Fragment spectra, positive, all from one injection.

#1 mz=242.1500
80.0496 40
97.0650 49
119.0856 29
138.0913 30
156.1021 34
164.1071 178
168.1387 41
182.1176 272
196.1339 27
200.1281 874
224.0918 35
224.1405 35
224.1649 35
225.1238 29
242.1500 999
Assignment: C11H20N3O3+; most likely C11H19N3O3 as [M+H]+. No structure assigned. (p = 0.94). Retention time: 112 s.
Assigned peaks: 80.0496 = C5H6N+ | 97.0650 = C6H9O+ | 164.1071 = C10H14NO+ | 168.1387 = C10H18NO+ | 182.1176 = C10H16NO2+ | 200.1281 = C10H18NO3+ | 224.1405 = C11H18N3O2+ | 242.1500 = C11H20N3O3+ precursor
Structure candidates for C11H19N3O3 [M+H]+, most likely first: CC1(O)CC2CNC(=N)NC2(C)C(=O)CC1O 11% | CC12CC3CNC(=N)NC3(C)C(O)(CC1O)O2 9% | something else 80%

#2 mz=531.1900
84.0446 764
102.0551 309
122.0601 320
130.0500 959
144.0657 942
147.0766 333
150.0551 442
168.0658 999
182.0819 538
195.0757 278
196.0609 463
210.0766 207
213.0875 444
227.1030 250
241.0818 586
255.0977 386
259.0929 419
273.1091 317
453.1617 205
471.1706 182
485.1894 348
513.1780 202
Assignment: Formula C23H24F2N8O5 ([M+H]+), rings plus double bonds: 15. No structure assigned. Retention time: 114 s.
Assigned peaks: 84.0446 = C4H6NO+ | 102.0551 = C4H8NO2+ | 122.0601 = C7H8NO+ | 130.0500 = C5H8NO3+ | 144.0657 = C6H10NO3+ | 147.0766 = C5H11N2O3+ | 150.0551 = C8H8NO2+ | 168.0658 = C8H10NO3+ | 227.1030 = C10H15N2O4+ | 471.1706 = C21H21F2N8O3+

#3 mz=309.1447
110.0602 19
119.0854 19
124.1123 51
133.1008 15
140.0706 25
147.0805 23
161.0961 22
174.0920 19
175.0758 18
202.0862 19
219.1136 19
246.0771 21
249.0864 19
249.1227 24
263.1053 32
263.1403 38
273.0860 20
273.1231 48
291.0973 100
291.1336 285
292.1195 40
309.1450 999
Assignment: Composition C15H21N2O5+; not identified further. (p = 0.98). Retention time: 117 s.
Assigned peaks: 110.0602 = C6H8NO+ | 119.0854 = C9H11+ | 124.1123 = C8H14N+ | 133.1008 = C10H13+ | 140.0706 = C7H10NO2+ | 147.0805 = C10H11O+ | 161.0961 = C11H13O+ | 174.0920 = C11H12NO+ | 175.0758 = C11H11O2+ | 202.0862 = C12H12NO2+ | 219.1136 = C12H15N2O2+ | 246.0771 = C13H12NO4+ | 249.0864 = C12H13N2O4+ | 249.1227 = C13H17N2O3+ | 273.1231 = C15H17N2O3+ | 291.1336 = C15H19N2O4+ | 309.1450 = C15H21N2O5+ precursor

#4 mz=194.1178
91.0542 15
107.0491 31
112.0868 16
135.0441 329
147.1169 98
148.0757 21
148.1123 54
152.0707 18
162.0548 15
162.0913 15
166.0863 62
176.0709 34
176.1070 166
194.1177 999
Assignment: Composition C11H16NO2+; not identified further. (p = 1.00). Retention time: 118 s.
Assigned peaks: 91.0542 = C7H7+ | 107.0491 = C7H7O+ | 135.0441 = C8H7O2+ | 148.0757 = C9H10NO+ | 148.1123 = C10H14N+ | 152.0707 = C8H10NO2+ | 162.0913 = C10H12NO+ | 166.0863 = C9H12NO2+ | 176.1070 = C11H14NO+ | 194.1177 = C11H16NO2+ precursor

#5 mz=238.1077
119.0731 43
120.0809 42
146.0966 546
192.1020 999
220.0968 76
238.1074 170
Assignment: C12H16NO4+; most likely C12H15NO4 as [M+H]+. No structure assigned. (p = 0.99). Retention time: 118 s.
Assigned peaks: 120.0809 = C8H10N+ | 146.0966 = C10H12N+ | 192.1020 = C11H14NO2+ | 220.0968 = C12H14NO3+ | 238.1074 = C12H16NO4+ precursor
Structure candidates for C12H15NO4 [M+H]+, most likely first: 1-carboxyethylphenylalanine, CC(NC(Cc1ccccc1)C(=O)O)C(=O)O 30% | something else 70%

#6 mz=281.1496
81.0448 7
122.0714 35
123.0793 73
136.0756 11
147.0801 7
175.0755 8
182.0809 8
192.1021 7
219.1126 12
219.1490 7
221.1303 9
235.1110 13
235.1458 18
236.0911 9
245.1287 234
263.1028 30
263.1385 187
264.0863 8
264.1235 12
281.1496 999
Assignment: Composition C14H21N2O4+; not identified further. (p = 1.00). Retention time: 118 s.
Assigned peaks: 136.0756 = C8H10NO+ | 219.1126 = C12H15N2O2+ | 245.1287 = C14H17N2O2+ | 263.1385 = C14H19N2O3+ | 264.1235 = C14H18NO4+ | 281.1496 = C14H21N2O4+ precursor

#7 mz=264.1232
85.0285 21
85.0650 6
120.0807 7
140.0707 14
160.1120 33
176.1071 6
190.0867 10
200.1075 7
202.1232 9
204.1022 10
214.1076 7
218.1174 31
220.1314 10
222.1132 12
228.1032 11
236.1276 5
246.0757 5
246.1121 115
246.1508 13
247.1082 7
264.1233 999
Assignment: Composition C14H18NO4+; not identified further. (p = 1.00). Retention time: 119 s.
Assigned peaks: 85.0285 = C4H5O2+ | 85.0650 = C5H9O+ | 120.0807 = C8H10N+ | 140.0707 = C7H10NO2+ | 160.1120 = C11H14N+ | 176.1071 = C11H14NO+ | 190.0867 = C11H12NO2+ | 200.1075 = C13H14NO+ | 202.1232 = C13H16NO+ | 204.1022 = C12H14NO2+ | 214.1076 = C10H16NO4+ | 218.1174 = C13H16NO2+ | 222.1132 = C12H16NO3+ | 236.1276 = C13H18NO3+ | 246.1121 = C14H16NO3+ | 264.1233 = C14H18NO4+ precursor

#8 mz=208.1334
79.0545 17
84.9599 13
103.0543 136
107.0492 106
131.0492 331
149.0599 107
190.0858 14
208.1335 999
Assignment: Composition C12H18NO2+; not identified further. (p = 1.00). Retention time: 120 s.
Assigned peaks: 79.0545 = C6H7+ | 103.0543 = C8H7+ | 107.0492 = C7H7O+ | 131.0492 = C9H7O+ | 149.0599 = C9H9O2+ | 208.1335 = C12H18NO2+ precursor

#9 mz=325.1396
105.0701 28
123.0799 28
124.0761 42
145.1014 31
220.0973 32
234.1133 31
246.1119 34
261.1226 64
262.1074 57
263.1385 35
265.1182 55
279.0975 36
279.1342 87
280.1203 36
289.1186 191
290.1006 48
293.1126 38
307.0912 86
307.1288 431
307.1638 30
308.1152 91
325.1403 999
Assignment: Composition C15H21N2O6+; not identified further. (p = 0.99). Retention time: 123 s.
Assigned peaks: 105.0701 = C8H9+ | 123.0799 = C8H11O+ | 124.0761 = C7H10NO+ | 145.1014 = C11H13+ | 220.0973 = C12H14NO3+ | 234.1133 = C13H16NO3+ | 246.1119 = C14H16NO3+ | 262.1074 = C14H16NO4+ | 263.1385 = C14H19N2O3+ | 265.1182 = C13H17N2O4+ | 279.0975 = C13H15N2O5+ | 279.1342 = C14H19N2O4+ | 289.1186 = C15H17N2O4+ | 293.1126 = C14H17N2O5+ | 307.1288 = C15H19N2O5+ | 325.1403 = C15H21N2O6+ precursor

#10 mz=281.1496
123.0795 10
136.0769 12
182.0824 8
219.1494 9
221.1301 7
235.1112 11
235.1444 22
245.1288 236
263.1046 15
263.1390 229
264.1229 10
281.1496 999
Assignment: Composition C14H21N2O4+; not identified further. (p = 0.99). Retention time: 124 s.
Assigned peaks: 235.1444 = C13H19N2O2+ | 245.1288 = C14H17N2O2+ | 263.1390 = C14H19N2O3+ | 264.1229 = C14H18NO4+ | 281.1496 = C14H21N2O4+ precursor
Structure candidates for C14H20N2O4 [M+H]+, most likely first: NCCCC(NC(Cc1ccccc1)C(=O)O)C(=O)O 16% | 2,5-bis(propylamino)terephthalic acid, CCCNc1cc(C(=O)O)c(NCCC)cc1C(=O)O 9% | something else 75%

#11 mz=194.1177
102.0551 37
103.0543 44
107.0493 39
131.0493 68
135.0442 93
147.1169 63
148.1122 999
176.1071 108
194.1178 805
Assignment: Composition C11H16NO2+; not identified further. (p = 1.00). Retention time: 124 s.
Assigned peaks: 103.0543 = C8H7+ | 131.0493 = C9H7O+ | 135.0442 = C8H7O2+ | 148.1122 = C10H14N+ | 176.1071 = C11H14NO+ | 194.1178 = C11H16NO2+ precursor

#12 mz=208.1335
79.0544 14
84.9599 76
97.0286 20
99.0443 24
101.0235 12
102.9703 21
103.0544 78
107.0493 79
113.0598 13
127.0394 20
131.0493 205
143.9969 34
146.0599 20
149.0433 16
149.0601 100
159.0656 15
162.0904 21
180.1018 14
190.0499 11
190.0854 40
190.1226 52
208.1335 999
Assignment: Composition C12H18NO2+; not identified further. (p = 1.00). Retention time: 126 s.
Assigned peaks: 79.0544 = C6H7+ | 97.0286 = C5H5O2+ | 99.0443 = C5H7O2+ | 103.0544 = C8H7+ | 107.0493 = C7H7O+ | 113.0598 = C6H9O2+ | 131.0493 = C9H7O+ | 146.0599 = C9H8NO+ | 149.0601 = C9H9O2+ | 180.1018 = C10H14NO2+ | 190.1226 = C12H16NO+ | 208.1335 = C12H18NO2+ precursor

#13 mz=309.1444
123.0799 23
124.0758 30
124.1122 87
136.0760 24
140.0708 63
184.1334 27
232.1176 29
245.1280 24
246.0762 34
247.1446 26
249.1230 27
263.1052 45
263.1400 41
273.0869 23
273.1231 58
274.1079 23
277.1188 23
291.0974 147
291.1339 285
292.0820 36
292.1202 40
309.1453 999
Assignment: Composition C15H21N2O5+; not identified further. (p = 0.99). Retention time: 127 s.
Assigned peaks: 123.0799 = C8H11O+ | 124.0758 = C7H10NO+ | 124.1122 = C8H14N+ | 136.0760 = C8H10NO+ | 140.0708 = C7H10NO2+ | 184.1334 = C10H18NO2+ | 232.1176 = C10H18NO5+ | 245.1280 = C14H17N2O2+ | 246.0762 = C13H12NO4+ | 247.1446 = C14H19N2O2+ | 249.1230 = C13H17N2O3+ | 263.1400 = C14H19N2O3+ | 273.1231 = C15H17N2O3+ | 274.1079 = C15H16NO4+ | 277.1188 = C14H17N2O4+ | 291.1339 = C15H19N2O4+ | 309.1453 = C15H21N2O5+ precursor

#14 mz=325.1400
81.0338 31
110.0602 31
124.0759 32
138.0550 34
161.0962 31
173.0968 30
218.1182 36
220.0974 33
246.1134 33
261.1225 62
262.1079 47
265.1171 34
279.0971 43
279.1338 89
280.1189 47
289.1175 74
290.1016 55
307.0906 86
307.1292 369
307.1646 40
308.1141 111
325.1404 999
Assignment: Composition C15H21N2O6+; not identified further. (p = 0.99). Retention time: 129 s.
Assigned peaks: 81.0338 = C5H5O+ | 110.0602 = C6H8NO+ | 124.0759 = C7H10NO+ | 138.0550 = C7H8NO2+ | 161.0962 = C11H13O+ | 173.0968 = C12H13O+ | 218.1182 = C13H16NO2+ | 220.0974 = C12H14NO3+ | 246.1134 = C14H16NO3+ | 262.1079 = C14H16NO4+ | 279.0971 = C13H15N2O5+ | 279.1338 = C14H19N2O4+ | 280.1189 = C14H18NO5+ | 290.1016 = C15H16NO5+ | 307.1292 = C15H19N2O5+ | 308.1141 = C15H18NO6+ | 325.1404 = C15H21N2O6+ precursor

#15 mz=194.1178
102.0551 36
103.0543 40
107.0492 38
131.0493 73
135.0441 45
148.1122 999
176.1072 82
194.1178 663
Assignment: C11H16NO2+; most likely C11H15NO2 as [M+H]+. No structure assigned. Class: Carboxylic acids and derivatives. (p = 0.99). Retention time: 130 s.
Assigned peaks: 131.0493 = C9H7O+ | 135.0441 = C8H7O2+ | 148.1122 = C10H14N+ | 176.1072 = C11H14NO+ | 194.1178 = C11H16NO2+ precursor
Structure candidates for C11H15NO2 [M+H]+, most likely first: N,N-Dimethyl-phenylalanine, CN(C)C(Cc1ccccc1)C(=O)O 35% | something else 65%

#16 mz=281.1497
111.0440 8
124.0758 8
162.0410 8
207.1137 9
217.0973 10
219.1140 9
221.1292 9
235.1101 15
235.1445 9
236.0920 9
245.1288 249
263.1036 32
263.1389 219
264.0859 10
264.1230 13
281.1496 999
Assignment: Composition C14H21N2O4+; not identified further. (p = 0.99). Retention time: 130 s.
Assigned peaks: 245.1288 = C14H17N2O2+ | 263.1389 = C14H19N2O3+ | 264.1230 = C14H18NO4+ | 281.1496 = C14H21N2O4+ precursor
Structure candidates for C14H20N2O4 [M+H]+, most likely first: NCCCC(NC(Cc1ccccc1)C(=O)O)C(=O)O 16% | 2,5-bis(propylamino)terephthalic acid, CCCNc1cc(C(=O)O)c(NCCC)cc1C(=O)O 9% | something else 75%

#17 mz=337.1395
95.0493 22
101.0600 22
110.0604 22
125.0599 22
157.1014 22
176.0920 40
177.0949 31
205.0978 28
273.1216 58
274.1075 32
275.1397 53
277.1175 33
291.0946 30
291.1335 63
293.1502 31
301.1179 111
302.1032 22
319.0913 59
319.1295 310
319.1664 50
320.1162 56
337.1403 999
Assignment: C16H21N2O6+; most likely C16H20N2O6 as [M+H]+. No structure assigned. (p = 0.77). Retention time: 132 s.
Assigned peaks: 95.0493 = C6H7O+ | 101.0600 = C5H9O2+ | 110.0604 = C6H8NO+ | 125.0599 = C7H9O2+ | 157.1014 = C12H13+ | 176.0920 = C7H14NO4+ | 205.0978 = C11H13N2O2+ | 273.1216 = C12H19NO6+• | 274.1075 = C15H16NO4+ | 275.1397 = C15H19N2O3+ | 291.1335 = C15H19N2O4+ | 293.1502 = C15H21N2O4+ | 301.1179 = C16H17N2O4+ | 302.1032 = C16H16NO5+ | 319.1295 = C16H19N2O5+ | 337.1403 = C16H21N2O6+ precursor

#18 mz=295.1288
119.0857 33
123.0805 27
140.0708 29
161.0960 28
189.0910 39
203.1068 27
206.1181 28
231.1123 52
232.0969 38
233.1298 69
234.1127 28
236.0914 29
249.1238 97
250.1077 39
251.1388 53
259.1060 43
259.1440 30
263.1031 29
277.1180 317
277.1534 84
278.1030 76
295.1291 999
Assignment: Composition C14H19N2O5+; not identified further. (p = 1.00). Retention time: 135 s.
Assigned peaks: 119.0857 = C9H11+ | 123.0805 = C8H11O+ | 140.0708 = C7H10NO2+ | 161.0960 = C11H13O+ | 189.0910 = C12H13O2+ | 203.1068 = C13H15O2+ | 206.1181 = C12H16NO2+ | 231.1123 = C13H15N2O2+ | 232.0969 = C13H14NO3+ | 234.1127 = C13H16NO3+ | 236.0914 = C12H14NO4+ | 249.1238 = C13H17N2O3+ | 250.1077 = C13H16NO4+ | 251.1388 = C13H19N2O3+ | 263.1031 = C13H15N2O4+ | 277.1180 = C14H17N2O4+ | 278.1030 = C14H16NO5+ | 295.1291 = C14H19N2O5+ precursor

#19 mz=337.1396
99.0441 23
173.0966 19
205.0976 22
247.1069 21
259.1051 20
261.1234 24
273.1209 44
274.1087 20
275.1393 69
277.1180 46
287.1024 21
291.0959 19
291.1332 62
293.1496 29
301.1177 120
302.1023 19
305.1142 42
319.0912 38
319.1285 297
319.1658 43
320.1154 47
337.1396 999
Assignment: C16H21N2O6+; most likely C16H20N2O6 as [M+H]+. No structure assigned. (p = 0.76). Retention time: 137 s.
Assigned peaks: 99.0441 = C5H7O2+ | 173.0966 = C12H13O+ | 205.0976 = C11H13N2O2+ | 261.1234 = C14H17N2O3+ | 273.1209 = C12H19NO6+• | 275.1393 = C15H19N2O3+ | 277.1180 = C14H17N2O4+ | 287.1024 = C15H15N2O4+ | 293.1496 = C15H21N2O4+ | 301.1177 = C16H17N2O4+ | 302.1023 = C16H16NO5+ | 305.1142 = C15H17N2O5+ | 319.1285 = C16H19N2O5+ | 337.1396 = C16H21N2O6+ precursor

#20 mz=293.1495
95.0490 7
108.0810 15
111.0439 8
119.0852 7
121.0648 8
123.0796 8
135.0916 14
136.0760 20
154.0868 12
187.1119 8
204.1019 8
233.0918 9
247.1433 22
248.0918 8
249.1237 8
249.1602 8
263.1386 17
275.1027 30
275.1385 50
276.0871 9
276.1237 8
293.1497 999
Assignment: Composition C15H21N2O4+; not identified further. (p = 0.94). Retention time: 138 s.
Assigned peaks: 95.0490 = C6H7O+ | 108.0810 = C7H10N+ | 111.0439 = C6H7O2+ | 119.0852 = C9H11+ | 121.0648 = C8H9O+ | 135.0916 = C8H11N2+ | 136.0760 = C8H10NO+ | 154.0868 = C8H12NO2+ | 187.1119 = C13H15O+ | 204.1019 = C12H14NO2+ | 233.0918 = C12H13N2O3+ | 248.0918 = C13H14NO4+ | 249.1237 = C13H17N2O3+ | 249.1602 = C14H21N2O2+ | 263.1386 = C14H19N2O3+ | 275.1385 = C15H19N2O3+ | 276.1237 = C15H18NO4+ | 293.1497 = C15H21N2O4+ precursor

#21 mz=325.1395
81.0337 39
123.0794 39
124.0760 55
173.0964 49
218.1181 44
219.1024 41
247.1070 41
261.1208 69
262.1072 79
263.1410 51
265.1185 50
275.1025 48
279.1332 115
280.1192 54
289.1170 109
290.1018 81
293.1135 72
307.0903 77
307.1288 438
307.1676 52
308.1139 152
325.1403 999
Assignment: Composition C15H21N2O6+; not identified further. (p = 0.99). Retention time: 139 s.
Assigned peaks: 81.0337 = C5H5O+ | 124.0760 = C7H10NO+ | 173.0964 = C12H13O+ | 218.1181 = C13H16NO2+ | 219.1024 = C13H15O3+ | 247.1070 = C13H15N2O3+ | 262.1072 = C14H16NO4+ | 265.1185 = C13H17N2O4+ | 275.1025 = C14H15N2O4+ | 290.1018 = C15H16NO5+ | 293.1135 = C14H17N2O5+ | 307.1288 = C15H19N2O5+ | 308.1139 = C15H18NO6+ | 325.1403 = C15H21N2O6+ precursor

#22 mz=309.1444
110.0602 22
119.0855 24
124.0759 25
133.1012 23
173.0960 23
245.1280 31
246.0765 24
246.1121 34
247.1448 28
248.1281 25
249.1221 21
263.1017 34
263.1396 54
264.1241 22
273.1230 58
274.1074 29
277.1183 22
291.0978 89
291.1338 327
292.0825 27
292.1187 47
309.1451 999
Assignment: Composition C15H21N2O5+; not identified further. (p = 0.99). Retention time: 140 s.
Assigned peaks: 110.0602 = C6H8NO+ | 119.0855 = C9H11+ | 124.0759 = C7H10NO+ | 133.1012 = C10H13+ | 173.0960 = C12H13O+ | 245.1280 = C14H17N2O2+ | 246.0765 = C13H12NO4+ | 246.1121 = C14H16NO3+ | 247.1448 = C14H19N2O2+ | 248.1281 = C14H18NO3+ | 263.1396 = C14H19N2O3+ | 264.1241 = C14H18NO4+ | 273.1230 = C15H17N2O3+ | 274.1074 = C15H16NO4+ | 277.1183 = C14H17N2O4+ | 291.1338 = C15H19N2O4+ | 292.1187 = C15H18NO5+ | 309.1451 = C15H21N2O5+ precursor

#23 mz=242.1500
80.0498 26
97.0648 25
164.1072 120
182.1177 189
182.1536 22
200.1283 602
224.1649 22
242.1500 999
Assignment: C11H20N3O3+; most likely C11H19N3O3 as [M+H]+. No structure assigned. (p = 0.96). Retention time: 140 s.
Assigned peaks: 80.0498 = C5H6N+ | 97.0648 = C6H9O+ | 164.1072 = C10H14NO+ | 182.1177 = C10H16NO2+ | 200.1283 = C10H18NO3+ | 242.1500 = C11H20N3O3+ precursor
Structure candidates for C11H19N3O3 [M+H]+, most likely first: CC1(O)CC2CNC(=N)NC2(C)C(=O)CC1O 11% | CC12CC3CNC(=N)NC3(C)C(O)(CC1O)O2 9% | something else 80%

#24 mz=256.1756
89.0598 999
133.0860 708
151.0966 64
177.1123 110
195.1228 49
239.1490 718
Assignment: Best structure, with high confidence: pentaethylene glycol, OCCOCCOCCOCCOCCO (C10H22O6, [M+NH4]+). (p = 0.91). Retention time: 142 s.
Assigned peaks: 89.0598 = C4H9O2+ (piece *CCOCCO) | 133.0860 = C6H13O3+ (piece *CCOCCOCCO) | 151.0966 = C6H15O4+ (piece *OCCOCCOCCO) | 177.1123 = C8H17O4+ (piece *CCOCCOCCOCCO) | 195.1228 = C8H19O5+ (piece *OCCOCCOCCOCCO) | 239.1490 = C10H23O6+
Structure candidates for C10H22O6 [M+NH4]+, most likely first: pentaethylene glycol, OCCOCCOCCOCCOCCO 91% | something else 9%

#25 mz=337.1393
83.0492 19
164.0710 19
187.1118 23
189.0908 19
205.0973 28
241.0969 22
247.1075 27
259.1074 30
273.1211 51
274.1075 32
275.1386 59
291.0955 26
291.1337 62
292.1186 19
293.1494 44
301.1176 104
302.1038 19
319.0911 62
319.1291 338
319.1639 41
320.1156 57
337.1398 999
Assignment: C16H21N2O6+; most likely C16H20N2O6 as [M+H]+. No structure assigned. (p = 0.77). Retention time: 144 s.
Assigned peaks: 83.0492 = C5H7O+ | 164.0710 = C9H10NO2+ | 187.1118 = C13H15O+ | 189.0908 = C12H13O2+ | 205.0973 = C11H13N2O2+ | 241.0969 = C14H13N2O2+ | 247.1075 = C13H15N2O3+ | 259.1074 = C14H15N2O3+ | 273.1211 = C12H19NO6+• | 274.1075 = C15H16NO4+ | 275.1386 = C15H19N2O3+ | 291.1337 = C15H19N2O4+ | 292.1186 = C15H18NO5+ | 293.1494 = C15H21N2O4+ | 301.1176 = C16H17N2O4+ | 319.1291 = C16H19N2O5+ | 337.1398 = C16H21N2O6+ precursor

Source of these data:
Source given for the study: environmental samples
Mass spectrometer: Q Exactive
Preparation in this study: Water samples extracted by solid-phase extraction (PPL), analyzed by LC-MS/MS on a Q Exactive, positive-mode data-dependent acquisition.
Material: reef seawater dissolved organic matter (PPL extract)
Setting: coral reef, Moorea
Extract: solid-phase extraction (PPL)
Dataset: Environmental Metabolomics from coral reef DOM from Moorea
